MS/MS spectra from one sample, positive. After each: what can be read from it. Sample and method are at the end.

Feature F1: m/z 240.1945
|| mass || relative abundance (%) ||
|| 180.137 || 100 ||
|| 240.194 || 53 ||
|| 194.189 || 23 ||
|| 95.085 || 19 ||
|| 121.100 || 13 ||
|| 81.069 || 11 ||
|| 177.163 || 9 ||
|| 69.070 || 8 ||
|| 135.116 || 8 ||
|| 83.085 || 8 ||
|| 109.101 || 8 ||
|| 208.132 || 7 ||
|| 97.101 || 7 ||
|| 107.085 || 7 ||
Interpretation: The ion is C14H26NO2+. Retention 7.6 min.
Annotated peaks: m/z 69.070 C5H9+; m/z 81.069 C6H9+; m/z 83.085 C6H11+; m/z 95.085 C7H11+; m/z 97.101 C7H13+; m/z 107.085 C8H11+; m/z 109.101 C8H13+; m/z 121.100 C9H13+; m/z 135.116 C10H15+; m/z 177.163 C13H21+ (CH5NO2 lost); m/z 180.137 C11H18NO+ (C3H8O lost); m/z 194.189 C13H24N+ (CH2O2 lost); m/z 240.194 C14H26NO2+ precursor

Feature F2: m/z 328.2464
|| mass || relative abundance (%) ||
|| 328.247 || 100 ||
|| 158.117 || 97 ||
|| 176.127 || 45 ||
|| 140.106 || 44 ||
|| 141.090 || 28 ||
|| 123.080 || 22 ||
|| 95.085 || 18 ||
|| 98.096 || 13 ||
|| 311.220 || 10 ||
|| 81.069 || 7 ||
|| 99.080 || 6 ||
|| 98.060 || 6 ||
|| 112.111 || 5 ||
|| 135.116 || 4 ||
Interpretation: C18H33NO4, [M+H]+: N1C(=O)CCCCCCCC(C)OC(=O)CC(O)C1CC(C)C or an isomer (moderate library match). Retention 7.6 min.
Annotated peaks: m/z 112.111 C7H14N+; m/z 123.080 C8H11O+; m/z 135.116 C10H15+; m/z 140.106 C8H14NO+; m/z 158.117 C8H16NO2+; m/z 176.127 C8H18NO3+; m/z 328.247 C18H34NO4+ precursor

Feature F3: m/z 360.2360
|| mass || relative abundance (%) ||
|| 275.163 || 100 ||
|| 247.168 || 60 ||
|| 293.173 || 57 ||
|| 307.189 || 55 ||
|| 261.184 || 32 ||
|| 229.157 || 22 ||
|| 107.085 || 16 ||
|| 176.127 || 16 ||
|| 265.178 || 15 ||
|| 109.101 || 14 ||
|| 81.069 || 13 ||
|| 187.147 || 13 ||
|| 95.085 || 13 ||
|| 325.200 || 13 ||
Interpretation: C18H34NO6+; most likely C18H30O6 as [M+NH4]+. No structure assigned. Retention 7.6 min.
Annotated peaks: m/z 81.069 C6H9+; m/z 95.085 C7H11+; m/z 107.085 C8H11+; m/z 109.101 C8H13+; m/z 176.127 C8H18NO3+; m/z 187.147 C14H19+; m/z 229.157 C16H21O+; m/z 247.168 C16H23O2+; m/z 261.184 C17H25O2+ (CH9NO4 lost); m/z 265.178 C16H25O3+ (C2H9NO3 lost); m/z 275.163 C17H23O3+ (CH11NO3 lost); m/z 293.173 C17H25O4+ (CH9NO2 lost); m/z 307.189 C18H27O4+ (2 H2O + NH3 lost); m/z 325.200 C18H29O5+ (H2O + NH3 lost)

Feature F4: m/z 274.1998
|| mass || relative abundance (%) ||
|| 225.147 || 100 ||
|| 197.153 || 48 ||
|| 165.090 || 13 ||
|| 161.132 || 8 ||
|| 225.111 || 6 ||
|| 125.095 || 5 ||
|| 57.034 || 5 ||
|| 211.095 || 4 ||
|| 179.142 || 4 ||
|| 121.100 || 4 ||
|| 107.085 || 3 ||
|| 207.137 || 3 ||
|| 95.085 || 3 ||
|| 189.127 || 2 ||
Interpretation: C14H28NO4+; most likely C14H24O4 as [M+NH4]+. No structure assigned. Retention 7.6 min.
Annotated peaks: m/z 57.034 C3H5O+; m/z 125.095 C8H13O+; m/z 161.132 C12H17+; m/z 179.142 C12H19O+ (C2H9NO3 lost); m/z 197.153 C12H21O2+ (C2H7NO2 lost); m/z 225.147 C13H21O3+ (CH7NO lost)

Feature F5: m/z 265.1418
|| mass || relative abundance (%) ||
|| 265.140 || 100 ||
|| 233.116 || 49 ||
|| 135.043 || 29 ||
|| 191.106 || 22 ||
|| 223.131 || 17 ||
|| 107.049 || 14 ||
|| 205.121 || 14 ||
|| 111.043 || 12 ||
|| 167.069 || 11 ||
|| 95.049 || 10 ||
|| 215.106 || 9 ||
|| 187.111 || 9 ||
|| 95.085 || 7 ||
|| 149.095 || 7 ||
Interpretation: Unknown. Retention 7.7 min.

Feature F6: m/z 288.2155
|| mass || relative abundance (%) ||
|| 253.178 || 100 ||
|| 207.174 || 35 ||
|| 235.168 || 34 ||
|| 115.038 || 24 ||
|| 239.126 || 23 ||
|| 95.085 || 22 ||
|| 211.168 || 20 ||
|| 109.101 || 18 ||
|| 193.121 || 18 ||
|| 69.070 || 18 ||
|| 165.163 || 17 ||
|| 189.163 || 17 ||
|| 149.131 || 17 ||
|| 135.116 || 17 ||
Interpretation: The ion is C15H30NO4+. Retention 7.7 min.
Annotated peaks: m/z 69.070 C5H9+; m/z 95.085 C7H11+; m/z 109.101 C8H13+; m/z 115.038 C5H7O3+; m/z 135.116 C10H15+; m/z 149.131 C11H17+; m/z 165.163 C12H21+; m/z 189.163 C14H21+ (CH9NO4 lost); m/z 193.121 C12H17O2+ (C3H13NO2 lost); m/z 207.174 C14H23O+ (CH7NO3 lost); m/z 211.168 C13H23O2+ (C2H7NO2 lost); m/z 235.168 C15H23O2+ (2 H2O + NH3 lost); m/z 253.178 C15H25O3+ (H2O + NH3 lost)

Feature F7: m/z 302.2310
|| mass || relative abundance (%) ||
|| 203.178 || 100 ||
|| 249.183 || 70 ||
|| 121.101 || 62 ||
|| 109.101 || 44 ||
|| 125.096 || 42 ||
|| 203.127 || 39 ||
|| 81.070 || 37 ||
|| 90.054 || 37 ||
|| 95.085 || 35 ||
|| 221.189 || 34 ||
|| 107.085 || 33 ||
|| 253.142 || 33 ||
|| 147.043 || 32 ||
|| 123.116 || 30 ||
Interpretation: The ion is C16H32NO4+. Retention 7.7 min.
Annotated peaks: m/z 81.070 C6H9+; m/z 95.085 C7H11+; m/z 107.085 C8H11+; m/z 109.101 C8H13+; m/z 121.101 C9H13+; m/z 123.116 C9H15+; m/z 125.096 C8H13O+; m/z 203.127 C10H19O4+ (C6H13N lost); m/z 203.178 C15H23+ (CH9NO4 lost); m/z 221.189 C15H25O+ (CH7NO3 lost); m/z 249.183 C16H25O2+ (2 H2O + NH3 lost)

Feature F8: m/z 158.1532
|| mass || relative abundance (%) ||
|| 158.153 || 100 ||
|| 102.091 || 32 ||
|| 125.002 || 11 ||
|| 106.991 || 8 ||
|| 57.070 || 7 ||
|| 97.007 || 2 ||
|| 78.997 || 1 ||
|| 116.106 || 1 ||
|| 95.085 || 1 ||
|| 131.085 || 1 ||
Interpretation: The ion is C9H20NO+. Retention 7.7 min.
Annotated peaks: m/z 57.070 C4H9+; m/z 102.091 C5H12NO+ (C4H8 lost); m/z 158.153 C9H20NO+ precursor

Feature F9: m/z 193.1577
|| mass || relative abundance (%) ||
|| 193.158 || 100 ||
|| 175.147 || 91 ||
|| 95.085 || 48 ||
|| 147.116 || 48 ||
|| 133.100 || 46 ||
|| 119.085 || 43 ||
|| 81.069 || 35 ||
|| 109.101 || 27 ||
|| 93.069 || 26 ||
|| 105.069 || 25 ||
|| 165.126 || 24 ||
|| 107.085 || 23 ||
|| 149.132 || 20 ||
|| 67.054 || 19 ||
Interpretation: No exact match. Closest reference: 12-Hydroxy lauric acid, O=C(O)CCCCCCCCCCCO ([M+H-2H2O]+ 181.1587), shifted by +12.0000 (+C). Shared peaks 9, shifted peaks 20. Ion formula C13H21O+. The link is tentative. Retention 7.7 min.
Annotated peaks: m/z 67.054 C5H7+; m/z 81.069 C6H9+; m/z 93.069 C7H9+; m/z 95.085 C7H11+ (C6H10O lost); m/z 105.069 C8H9+ (C5H12O lost); m/z 107.085 C8H11+ (C5H10O lost); m/z 109.101 C8H13+ (C5H8O lost); m/z 119.085 C9H11+ (C4H10O lost); m/z 133.100 C10H13+ (C3H8O lost); m/z 147.116 C11H15+ (C2H6O lost); m/z 149.132 C11H17+ (C2H4O lost); m/z 175.147 C13H19+ (H2O lost); m/z 193.158 C13H21O+ precursor

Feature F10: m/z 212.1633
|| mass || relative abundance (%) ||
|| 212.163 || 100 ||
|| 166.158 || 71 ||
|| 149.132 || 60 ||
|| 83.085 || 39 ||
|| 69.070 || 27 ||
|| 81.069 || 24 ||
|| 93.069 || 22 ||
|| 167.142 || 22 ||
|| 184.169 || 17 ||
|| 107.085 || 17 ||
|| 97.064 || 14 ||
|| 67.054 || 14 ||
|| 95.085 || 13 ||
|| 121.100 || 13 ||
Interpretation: Level 3: related to the [M+H-H2O]+ ion of Dodecanedioic acid, O=C(O)CCCCCCCCCCC(=O)O, with +HN -O (-0.9840 Da). 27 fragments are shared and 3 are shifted. Ion formula C12H22NO2+. The scaffold is a hypothesis. Retention 7.7 min.
Annotated peaks: m/z 67.054 C5H7+; m/z 69.070 C5H9+; m/z 81.069 C6H9+; m/z 83.085 C6H11+; m/z 93.069 C7H9+; m/z 95.085 C7H11+; m/z 97.064 C6H9O+; m/z 107.085 C8H11+; m/z 121.100 C9H13+ (C3H9NO2 lost); m/z 149.132 C11H17+ (CH5NO2 lost); m/z 166.158 C11H20N+ (CH2O2 lost); m/z 167.142 C11H19O+ (CH3NO lost); m/z 212.163 C12H22NO2+ precursor

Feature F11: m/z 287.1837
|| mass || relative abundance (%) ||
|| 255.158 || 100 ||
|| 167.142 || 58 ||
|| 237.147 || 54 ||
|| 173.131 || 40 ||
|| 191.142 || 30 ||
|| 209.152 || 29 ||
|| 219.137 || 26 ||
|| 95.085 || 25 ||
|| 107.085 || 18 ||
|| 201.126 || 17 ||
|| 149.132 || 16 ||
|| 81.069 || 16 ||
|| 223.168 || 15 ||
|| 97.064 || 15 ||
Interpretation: C15H27O5+; most likely C15H26O5 as [M+H]+. No structure assigned. Retention 7.7 min.
Annotated peaks: m/z 81.069 C6H9+; m/z 95.085 C7H11+; m/z 97.064 C6H9O+; m/z 107.085 C8H11+; m/z 149.132 C11H17+; m/z 167.142 C11H19O+; m/z 173.131 C13H17+; m/z 191.142 C13H19O+ (C2H8O4 lost); m/z 201.126 C14H17O+ (CH10O4 lost); m/z 209.152 C13H21O2+ (C2H6O3 lost); m/z 219.137 C14H19O2+ (CH8O3 lost); m/z 223.168 C14H23O2+ (CH2O2 + H2O lost); m/z 237.147 C14H21O3+ (CH6O2 lost); m/z 255.158 C14H23O4+ (CH4O lost)

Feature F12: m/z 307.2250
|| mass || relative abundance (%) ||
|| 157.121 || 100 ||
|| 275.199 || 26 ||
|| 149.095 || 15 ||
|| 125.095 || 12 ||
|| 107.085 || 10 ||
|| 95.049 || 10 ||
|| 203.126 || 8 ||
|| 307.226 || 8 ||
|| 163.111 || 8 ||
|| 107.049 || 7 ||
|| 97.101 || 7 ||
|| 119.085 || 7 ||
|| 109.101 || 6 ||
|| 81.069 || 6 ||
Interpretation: C19H31O3+; most likely C19H30O3 as [M+H]+. No structure assigned. Retention 7.8 min.
Annotated peaks: m/z 81.069 C6H9+; m/z 95.049 C6H7O+; m/z 97.101 C7H13+; m/z 107.049 C7H7O+; m/z 107.085 C8H11+; m/z 109.101 C8H13+; m/z 119.085 C9H11+; m/z 125.095 C8H13O+; m/z 149.095 C10H13O+; m/z 157.121 C9H17O2+; m/z 163.111 C11H15O+; m/z 275.199 C18H27O2+ (CH4O lost); m/z 307.226 C19H31O3+ precursor

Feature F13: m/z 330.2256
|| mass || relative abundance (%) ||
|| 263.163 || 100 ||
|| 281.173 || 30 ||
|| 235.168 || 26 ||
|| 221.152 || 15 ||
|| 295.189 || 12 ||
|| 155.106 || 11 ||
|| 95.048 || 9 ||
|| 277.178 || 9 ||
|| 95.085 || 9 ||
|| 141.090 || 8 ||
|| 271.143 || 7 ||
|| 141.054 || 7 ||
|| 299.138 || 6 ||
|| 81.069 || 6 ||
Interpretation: C17H32NO5+; most likely C17H28O5 as [M+NH4]+. No structure assigned. Retention 7.8 min.
Annotated peaks: m/z 81.069 C6H9+; m/z 95.048 C6H7O+; m/z 95.085 C7H11+; m/z 141.054 C7H9O3+; m/z 141.090 C8H13O2+; m/z 155.106 C9H15O2+; m/z 221.152 C14H21O2+; m/z 235.168 C15H23O2+ (C2H9NO3 lost); m/z 263.163 C16H23O3+ (CH9NO2 lost); m/z 277.178 C17H25O3+ (2 H2O + NH3 lost); m/z 281.173 C16H25O4+ (CH7NO lost); m/z 295.189 C17H27O4+ (H2O + NH3 lost)

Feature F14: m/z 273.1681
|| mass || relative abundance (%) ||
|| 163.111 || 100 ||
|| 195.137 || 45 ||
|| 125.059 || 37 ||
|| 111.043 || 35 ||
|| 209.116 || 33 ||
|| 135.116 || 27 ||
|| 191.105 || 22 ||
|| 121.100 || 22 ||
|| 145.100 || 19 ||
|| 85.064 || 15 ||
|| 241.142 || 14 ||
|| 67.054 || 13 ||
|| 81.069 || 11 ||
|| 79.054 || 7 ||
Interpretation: C14H25O5+; most likely C14H24O5 as [M+H]+. No structure assigned. Retention 7.8 min.
Annotated peaks: m/z 67.054 C5H7+; m/z 79.054 C6H7+; m/z 81.069 C6H9+; m/z 85.064 C5H9O+; m/z 111.043 C6H7O2+; m/z 121.100 C9H13+; m/z 125.059 C7H9O2+; m/z 135.116 C10H15+; m/z 145.100 C11H13+; m/z 163.111 C11H15O+; m/z 191.105 C12H15O2+ (C2H10O3 lost); m/z 195.137 C12H19O2+ (C2H6O3 lost); m/z 209.116 C12H17O3+ (C2H8O2 lost); m/z 241.142 C13H21O4+ (CH4O lost)

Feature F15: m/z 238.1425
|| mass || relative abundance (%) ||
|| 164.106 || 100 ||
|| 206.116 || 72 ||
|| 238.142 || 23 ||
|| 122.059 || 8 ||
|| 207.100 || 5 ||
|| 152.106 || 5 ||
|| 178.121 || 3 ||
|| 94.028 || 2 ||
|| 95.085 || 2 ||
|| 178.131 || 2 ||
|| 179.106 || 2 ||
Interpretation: C13H20NO3+; most likely C13H19NO3 as [M+H]+. No structure assigned. Retention 7.8 min.
Annotated peaks: m/z 122.059 C7H8NO+; m/z 152.106 C9H14NO+ (C4H6O2 lost); m/z 164.106 C10H14NO+ (C3H6O2 lost); m/z 206.116 C12H16NO2+ (CH4O lost); m/z 207.100 C12H15O3+ (CH5N lost); m/z 238.142 C13H20NO3+ precursor

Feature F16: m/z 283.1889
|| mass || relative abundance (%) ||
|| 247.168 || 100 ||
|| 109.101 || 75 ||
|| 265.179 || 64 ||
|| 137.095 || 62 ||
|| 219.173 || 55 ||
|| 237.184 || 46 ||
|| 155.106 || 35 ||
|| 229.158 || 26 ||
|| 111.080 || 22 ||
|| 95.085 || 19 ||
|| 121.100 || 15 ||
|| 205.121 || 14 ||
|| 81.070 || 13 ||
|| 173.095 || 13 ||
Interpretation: The ion is C16H27O4+. Retention 7.8 min.
Annotated peaks: m/z 81.070 C6H9+; m/z 95.085 C7H11+; m/z 109.101 C8H13+; m/z 111.080 C7H11O+; m/z 121.100 C9H13+; m/z 137.095 C9H13O+; m/z 155.106 C9H15O2+; m/z 205.121 C13H17O2+ (C3H10O2 lost); m/z 219.173 C15H23O+ (CH2O2 + H2O lost); m/z 229.158 C16H21O+ (3 H2O lost); m/z 237.184 C15H25O2+ (CH2O2 lost); m/z 247.168 C16H23O2+ (2 H2O lost); m/z 265.179 C16H25O3+ (H2O lost)

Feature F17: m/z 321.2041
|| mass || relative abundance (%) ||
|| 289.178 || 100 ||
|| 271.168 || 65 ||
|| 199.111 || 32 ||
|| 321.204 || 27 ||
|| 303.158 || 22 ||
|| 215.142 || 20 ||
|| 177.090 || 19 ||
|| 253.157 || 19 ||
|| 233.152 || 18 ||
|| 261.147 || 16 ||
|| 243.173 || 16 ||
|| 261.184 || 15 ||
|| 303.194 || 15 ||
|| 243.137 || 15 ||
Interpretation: The ion is C19H29O4+. Retention 7.8 min.
Annotated peaks: m/z 177.090 C11H13O2+; m/z 215.142 C15H19O+; m/z 233.152 C15H21O2+ (C4H8O2 lost); m/z 243.137 C16H19O2+ (C3H10O2 lost); m/z 243.173 C17H23O+ (C2H6O3 lost); m/z 253.157 C18H21O+ (CH8O3 lost); m/z 261.147 C16H21O3+ (C3H8O lost); m/z 261.184 C17H25O2+ (C2H4O2 lost); m/z 271.168 C18H23O2+ (CH6O2 lost); m/z 289.178 C18H25O3+ (CH4O lost); m/z 303.194 C19H27O3+ (H2O lost); m/z 321.204 C19H29O4+ precursor

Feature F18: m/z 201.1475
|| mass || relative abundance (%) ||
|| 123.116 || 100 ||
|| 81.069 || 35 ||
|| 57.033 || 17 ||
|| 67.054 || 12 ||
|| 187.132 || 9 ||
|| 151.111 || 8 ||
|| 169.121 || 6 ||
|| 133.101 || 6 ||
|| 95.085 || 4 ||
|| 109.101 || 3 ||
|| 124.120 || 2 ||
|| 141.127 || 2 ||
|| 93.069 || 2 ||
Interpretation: C11H21O3+; most likely C11H20O3 as [M+H]+. No structure assigned. Retention 7.9 min.
Annotated peaks: m/z 57.033 C3H5O+; m/z 67.054 C5H7+; m/z 81.069 C6H9+; m/z 123.116 C9H15+ (C2H6O3 lost); m/z 133.101 C10H13+ (CH8O3 lost); m/z 151.111 C10H15O+ (CH6O2 lost); m/z 169.121 C10H17O2+ (CH4O lost); m/z 187.132 C10H19O3+ (CH2 lost)

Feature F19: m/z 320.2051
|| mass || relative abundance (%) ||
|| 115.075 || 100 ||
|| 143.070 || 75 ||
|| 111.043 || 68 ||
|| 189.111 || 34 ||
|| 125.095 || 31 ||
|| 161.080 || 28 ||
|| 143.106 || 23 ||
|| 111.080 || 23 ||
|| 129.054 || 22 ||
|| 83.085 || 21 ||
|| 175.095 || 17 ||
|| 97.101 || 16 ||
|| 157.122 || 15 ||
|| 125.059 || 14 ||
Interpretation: The ion is C15H30NO6+. Retention 7.9 min.
Annotated peaks: m/z 83.085 C6H11+; m/z 97.101 C7H13+; m/z 111.043 C6H7O2+; m/z 111.080 C7H11O+; m/z 115.075 C6H11O2+; m/z 125.059 C7H9O2+; m/z 125.095 C8H13O+; m/z 129.054 C6H9O3+; m/z 143.070 C7H11O3+; m/z 143.106 C8H15O2+; m/z 157.122 C9H17O2+; m/z 161.080 C7H13O4+; m/z 175.095 C8H15O4+; m/z 189.111 C9H17O4+

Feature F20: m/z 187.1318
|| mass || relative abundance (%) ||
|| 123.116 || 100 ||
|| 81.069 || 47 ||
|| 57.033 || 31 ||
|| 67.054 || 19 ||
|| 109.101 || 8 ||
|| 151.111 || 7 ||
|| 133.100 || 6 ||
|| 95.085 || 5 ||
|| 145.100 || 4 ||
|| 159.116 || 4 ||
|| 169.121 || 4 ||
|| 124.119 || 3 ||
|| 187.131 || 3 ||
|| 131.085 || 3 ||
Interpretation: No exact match. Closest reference: 3-hydroxy-8-undecenoic acid, CCC=CCCCCC(O)CC(=O)O ([M+H]+ 201.1485), shifted by -14.0157 (-CH2). (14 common, 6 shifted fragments) Formula C10H18O3, [M+H]+. The link is tentative. Retention 7.9 min.
Annotated peaks: m/z 57.033 C3H5O+; m/z 67.054 C5H7+; m/z 81.069 C6H9+; m/z 95.085 C7H11+ (C3H8O3 lost); m/z 109.101 C8H13+ (C2H6O3 lost); m/z 123.116 C9H15+ (CH2O2 + H2O lost); m/z 133.100 C10H13+ (3 H2O lost); m/z 151.111 C10H15O+ (2 H2O lost); m/z 169.121 C10H17O2+ (H2O lost); m/z 187.131 C10H19O3+ precursor

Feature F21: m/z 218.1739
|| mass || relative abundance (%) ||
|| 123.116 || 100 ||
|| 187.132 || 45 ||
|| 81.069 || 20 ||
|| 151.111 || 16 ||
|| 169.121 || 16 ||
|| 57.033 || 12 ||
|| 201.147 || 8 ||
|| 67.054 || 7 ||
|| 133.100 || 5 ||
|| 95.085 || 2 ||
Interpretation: The ion is C11H24NO3+. Class: Fatty Acyls. Retention 7.9 min.
Annotated peaks: m/z 57.033 C3H5O+; m/z 67.054 C5H7+; m/z 81.069 C6H9+; m/z 123.116 C9H15+ (C2H9NO3 lost); m/z 133.100 C10H13+ (CH11NO3 lost); m/z 151.111 C10H15O+ (CH9NO2 lost); m/z 169.121 C10H17O2+ (CH7NO lost); m/z 187.132 C10H19O3+ (CH5N lost); m/z 201.147 C11H21O3+ (NH3 lost)

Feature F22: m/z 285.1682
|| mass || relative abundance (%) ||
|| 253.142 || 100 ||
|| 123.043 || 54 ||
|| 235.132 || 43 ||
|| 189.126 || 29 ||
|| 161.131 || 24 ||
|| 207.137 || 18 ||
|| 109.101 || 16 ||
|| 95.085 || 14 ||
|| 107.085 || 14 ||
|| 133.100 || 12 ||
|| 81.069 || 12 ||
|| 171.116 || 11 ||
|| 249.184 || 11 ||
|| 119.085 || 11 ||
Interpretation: C15H25O5+; most likely C15H24O5 as [M+H]+. No structure assigned. Retention 8.0 min.
Annotated peaks: m/z 81.069 C6H9+; m/z 95.085 C7H11+; m/z 107.085 C8H11+; m/z 109.101 C8H13+; m/z 119.085 C9H11+; m/z 123.043 C7H7O2+; m/z 133.100 C10H13+; m/z 161.131 C12H17+; m/z 171.116 C13H15+; m/z 189.126 C13H17O+ (C2H8O4 lost); m/z 207.137 C13H19O2+ (C2H6O3 lost); m/z 235.132 C14H19O3+ (CH6O2 lost); m/z 253.142 C14H21O4+ (CH4O lost)

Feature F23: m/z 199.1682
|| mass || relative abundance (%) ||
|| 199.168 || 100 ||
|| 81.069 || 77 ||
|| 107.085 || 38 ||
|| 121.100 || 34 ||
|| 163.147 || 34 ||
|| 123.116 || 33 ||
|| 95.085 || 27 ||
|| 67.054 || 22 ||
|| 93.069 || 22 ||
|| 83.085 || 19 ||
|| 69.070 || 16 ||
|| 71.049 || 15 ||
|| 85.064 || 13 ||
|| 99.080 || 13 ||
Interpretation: The ion is C12H23O2+. Retention 8.0 min.
Annotated peaks: m/z 67.054 C5H7+; m/z 69.070 C5H9+; m/z 71.049 C4H7O+; m/z 81.069 C6H9+; m/z 83.085 C6H11+; m/z 85.064 C5H9O+; m/z 93.069 C7H9+; m/z 95.085 C7H11+; m/z 99.080 C6H11O+; m/z 107.085 C8H11+ (C4H12O2 lost); m/z 121.100 C9H13+ (C3H10O2 lost); m/z 123.116 C9H15+ (C3H8O2 lost); m/z 163.147 C12H19+ (2 H2O lost); m/z 199.168 C12H23O2+ precursor

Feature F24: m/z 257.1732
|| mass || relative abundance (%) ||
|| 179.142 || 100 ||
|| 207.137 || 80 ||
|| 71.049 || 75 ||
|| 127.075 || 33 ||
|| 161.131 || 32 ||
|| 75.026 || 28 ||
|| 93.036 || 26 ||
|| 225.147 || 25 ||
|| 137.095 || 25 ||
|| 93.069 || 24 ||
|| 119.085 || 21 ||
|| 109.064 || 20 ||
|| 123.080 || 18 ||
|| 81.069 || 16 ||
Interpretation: The ion is C14H25O4+. Retention 8.0 min.
Annotated peaks: m/z 71.049 C4H7O+; m/z 81.069 C6H9+; m/z 93.069 C7H9+; m/z 109.064 C7H9O+; m/z 119.085 C9H11+; m/z 123.080 C8H11O+; m/z 127.075 C7H11O2+; m/z 137.095 C9H13O+; m/z 161.131 C12H17+ (C2H8O4 lost); m/z 179.142 C12H19O+ (C2H6O3 lost); m/z 207.137 C13H19O2+ (CH6O2 lost); m/z 225.147 C13H21O3+ (CH4O lost)

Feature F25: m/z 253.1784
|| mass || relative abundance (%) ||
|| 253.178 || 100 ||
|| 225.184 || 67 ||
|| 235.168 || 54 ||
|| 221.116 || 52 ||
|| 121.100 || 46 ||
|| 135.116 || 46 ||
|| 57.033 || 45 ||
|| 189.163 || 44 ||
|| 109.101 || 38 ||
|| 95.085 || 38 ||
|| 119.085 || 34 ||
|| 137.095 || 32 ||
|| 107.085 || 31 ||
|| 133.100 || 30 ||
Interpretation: The ion is C15H25O3+. Retention 8.0 min.
Annotated peaks: m/z 57.033 C3H5O+; m/z 95.085 C7H11+; m/z 107.085 C8H11+; m/z 109.101 C8H13+; m/z 119.085 C9H11+; m/z 121.100 C9H13+; m/z 133.100 C10H13+; m/z 135.116 C10H15+; m/z 137.095 C9H13O+; m/z 189.163 C14H21+ (CH2O2 + H2O lost); m/z 225.184 C14H25O2+ (CO lost); m/z 235.168 C15H23O2+ (H2O lost); m/z 253.178 C15H25O3+ precursor

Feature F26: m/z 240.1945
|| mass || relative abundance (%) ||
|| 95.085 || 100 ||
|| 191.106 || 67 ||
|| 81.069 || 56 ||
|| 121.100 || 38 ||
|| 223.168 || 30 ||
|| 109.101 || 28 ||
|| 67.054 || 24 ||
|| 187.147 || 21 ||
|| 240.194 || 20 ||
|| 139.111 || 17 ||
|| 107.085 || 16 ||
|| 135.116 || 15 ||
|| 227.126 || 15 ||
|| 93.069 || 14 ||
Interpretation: The ion is C14H26NO2+. Retention 8.0 min.
Annotated peaks: m/z 67.054 C5H7+; m/z 81.069 C6H9+; m/z 93.069 C7H9+; m/z 95.085 C7H11+; m/z 107.085 C8H11+; m/z 109.101 C8H13+; m/z 121.100 C9H13+; m/z 135.116 C10H15+; m/z 139.111 C9H15O+; m/z 187.147 C14H19+ (2 H2O + NH3 lost); m/z 223.168 C14H23O2+ (NH3 lost); m/z 240.194 C14H26NO2+ precursor

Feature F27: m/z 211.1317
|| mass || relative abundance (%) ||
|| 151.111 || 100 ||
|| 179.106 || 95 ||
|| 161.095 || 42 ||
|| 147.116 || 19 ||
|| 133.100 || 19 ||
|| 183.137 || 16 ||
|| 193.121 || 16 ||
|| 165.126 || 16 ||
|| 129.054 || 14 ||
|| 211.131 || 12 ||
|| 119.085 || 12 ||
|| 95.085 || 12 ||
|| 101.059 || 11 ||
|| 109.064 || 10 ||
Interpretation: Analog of Methyl jasmonate (CCC=CCC1C(=O)CCC1CC(=O)OC); mass difference -14.0157, -CH2. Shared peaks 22, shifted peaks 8. So [M+H]+ of C12H18O3. Probably one CH2 fewer (demethylated form or lower homolog); the site is not known. Treat the relationship as a lead only. Retention 8.0 min.
Annotated peaks: m/z 95.085 C7H11+; m/z 109.064 C7H9O+; m/z 119.085 C9H11+ (C3H8O3 lost); m/z 133.100 C10H13+ (C2H6O3 lost); m/z 147.116 C11H15+ (CH2O2 + H2O lost); m/z 151.111 C10H15O+ (C2H4O2 lost); m/z 161.095 C11H13O+ (CH6O2 lost); m/z 165.126 C11H17O+ (CH2O2 lost); m/z 179.106 C11H15O2+ (CH4O lost); m/z 193.121 C12H17O2+ (H2O lost); m/z 211.131 C12H19O3+ precursor

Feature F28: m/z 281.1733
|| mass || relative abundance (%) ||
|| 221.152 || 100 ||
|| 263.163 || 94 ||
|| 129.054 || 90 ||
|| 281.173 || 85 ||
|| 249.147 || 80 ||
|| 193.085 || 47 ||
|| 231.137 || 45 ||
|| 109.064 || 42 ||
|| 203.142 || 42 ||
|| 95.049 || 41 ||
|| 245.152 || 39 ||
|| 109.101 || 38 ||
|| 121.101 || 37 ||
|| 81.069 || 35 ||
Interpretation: The ion is C16H25O4+. Retention 8.0 min.
Annotated peaks: m/z 81.069 C6H9+; m/z 95.049 C6H7O+; m/z 109.064 C7H9O+; m/z 109.101 C8H13+; m/z 121.101 C9H13+; m/z 129.054 C6H9O3+; m/z 193.085 C11H13O3+ (C5H12O lost); m/z 203.142 C14H19O+ (C2H6O3 lost); m/z 221.152 C14H21O2+ (C2H4O2 lost); m/z 231.137 C15H19O2+ (CH6O2 lost); m/z 245.152 C16H21O2+ (2 H2O lost); m/z 249.147 C15H21O3+ (CH4O lost); m/z 263.163 C16H23O3+ (H2O lost); m/z 281.173 C16H25O4+ precursor

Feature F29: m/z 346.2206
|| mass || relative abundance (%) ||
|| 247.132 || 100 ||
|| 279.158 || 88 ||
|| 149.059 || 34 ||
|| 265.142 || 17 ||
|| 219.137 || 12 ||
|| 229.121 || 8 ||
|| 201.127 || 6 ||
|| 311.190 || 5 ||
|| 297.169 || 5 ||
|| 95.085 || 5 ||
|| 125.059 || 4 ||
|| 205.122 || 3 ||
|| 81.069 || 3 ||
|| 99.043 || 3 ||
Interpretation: C17H32NO6+; most likely C17H28O6 as [M+NH4]+. No structure assigned. Retention 8.0 min.
Annotated peaks: m/z 95.085 C7H11+; m/z 125.059 C7H9O2+; m/z 149.059 C9H9O2+; m/z 201.127 C14H17O+; m/z 219.137 C14H19O2+; m/z 229.121 C15H17O2+; m/z 247.132 C15H19O3+ (C2H13NO3 lost); m/z 265.142 C15H21O4+ (C2H11NO2 lost); m/z 279.158 C16H23O4+ (CH9NO2 lost); m/z 297.169 C16H25O5+ (CH7NO lost)

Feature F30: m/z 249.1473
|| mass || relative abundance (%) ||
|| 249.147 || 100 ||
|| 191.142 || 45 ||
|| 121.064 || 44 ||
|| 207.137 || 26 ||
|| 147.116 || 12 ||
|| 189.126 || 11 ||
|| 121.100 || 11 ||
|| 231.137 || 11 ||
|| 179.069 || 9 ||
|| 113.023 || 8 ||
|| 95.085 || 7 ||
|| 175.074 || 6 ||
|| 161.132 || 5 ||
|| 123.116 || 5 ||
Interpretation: The ion is C15H21O3+. May be an in-source fragment of F28. Retention 8.1 min.
Annotated peaks: m/z 95.085 C7H11+; m/z 113.023 C5H5O3+; m/z 121.064 C8H9O+; m/z 121.100 C9H13+; m/z 123.116 C9H15+; m/z 147.116 C11H15+; m/z 161.132 C12H17+ (C3H4O3 lost); m/z 175.074 C11H11O2+ (C4H10O lost); m/z 179.069 C10H11O3+ (C5H10 lost); m/z 189.126 C13H17O+ (C2H4O2 lost); m/z 191.142 C13H19O+ (C2H2O2 lost); m/z 207.137 C13H19O2+ (C2H2O lost); m/z 231.137 C15H19O2+ (H2O lost); m/z 249.147 C15H21O3+ precursor

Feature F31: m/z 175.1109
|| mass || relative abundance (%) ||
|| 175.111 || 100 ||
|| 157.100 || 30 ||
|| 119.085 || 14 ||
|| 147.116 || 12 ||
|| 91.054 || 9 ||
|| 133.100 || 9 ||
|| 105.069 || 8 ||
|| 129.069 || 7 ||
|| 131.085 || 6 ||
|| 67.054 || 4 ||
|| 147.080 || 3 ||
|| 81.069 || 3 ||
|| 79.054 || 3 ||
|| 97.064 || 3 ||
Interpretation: The ion is C12H15O+. Possibly formed in the source. Retention 8.1 min.
Annotated peaks: m/z 67.054 C5H7+; m/z 79.054 C6H7+ (C6H8O lost); m/z 81.069 C6H9+ (C6H6O lost); m/z 91.054 C7H7+ (C5H8O lost); m/z 97.064 C6H9O+ (C6H6 lost); m/z 105.069 C8H9+ (C4H6O lost); m/z 119.085 C9H11+ (C3H4O lost); m/z 129.069 C10H9+ (C2H6O lost); m/z 131.085 C10H11+ (C2H4O lost); m/z 133.100 C10H13+ (C2H2O lost); m/z 147.080 C10H11O+ (C2H4 lost); m/z 147.116 C11H15+ (CO lost); m/z 157.100 C12H13+ (H2O lost); m/z 175.111 C12H15O+ precursor

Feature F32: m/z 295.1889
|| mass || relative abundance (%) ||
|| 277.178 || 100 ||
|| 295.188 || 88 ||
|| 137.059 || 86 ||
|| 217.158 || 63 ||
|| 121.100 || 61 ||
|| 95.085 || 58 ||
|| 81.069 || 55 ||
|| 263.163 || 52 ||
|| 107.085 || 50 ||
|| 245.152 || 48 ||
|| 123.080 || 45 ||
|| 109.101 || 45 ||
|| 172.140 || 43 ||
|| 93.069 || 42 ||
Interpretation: C17H27O4+; most likely C17H26O4 as [M+H]+. No structure assigned. Retention 8.2 min.
Annotated peaks: m/z 81.069 C6H9+; m/z 93.069 C7H9+; m/z 95.085 C7H11+; m/z 107.085 C8H11+; m/z 109.101 C8H13+; m/z 121.100 C9H13+; m/z 123.080 C8H11O+; m/z 137.059 C8H9O2+; m/z 217.158 C15H21O+ (C2H6O3 lost); m/z 245.152 C16H21O2+ (CH6O2 lost); m/z 263.163 C16H23O3+ (CH4O lost); m/z 277.178 C17H25O3+ (H2O lost); m/z 295.188 C17H27O4+ precursor

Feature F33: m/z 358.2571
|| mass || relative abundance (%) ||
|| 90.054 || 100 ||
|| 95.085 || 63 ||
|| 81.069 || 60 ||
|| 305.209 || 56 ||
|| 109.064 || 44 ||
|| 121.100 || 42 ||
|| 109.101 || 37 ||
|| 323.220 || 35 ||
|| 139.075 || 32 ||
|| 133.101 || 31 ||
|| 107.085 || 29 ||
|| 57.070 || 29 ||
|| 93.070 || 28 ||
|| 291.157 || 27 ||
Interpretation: Best ion formula, uncertain: C19H36NO5+. Retention 8.2 min.
Annotated peaks: m/z 57.070 C4H9+; m/z 81.069 C6H9+; m/z 90.054 C3H8NO2+; m/z 93.070 C7H9+; m/z 95.085 C7H11+; m/z 107.085 C8H11+; m/z 109.064 C7H9O+; m/z 109.101 C8H13+; m/z 121.100 C9H13+; m/z 133.101 C10H13+; m/z 139.075 C8H11O2+; m/z 305.209 C19H29O3+ (2 H2O + NH3 lost); m/z 323.220 C19H31O4+ (H2O + NH3 lost)

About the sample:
Source given for the study: environmental samples
Sample metadata: material: algae extract 45% in marine DOM; method: laboratory 30; extract: PPL solid-phase extraction
Study: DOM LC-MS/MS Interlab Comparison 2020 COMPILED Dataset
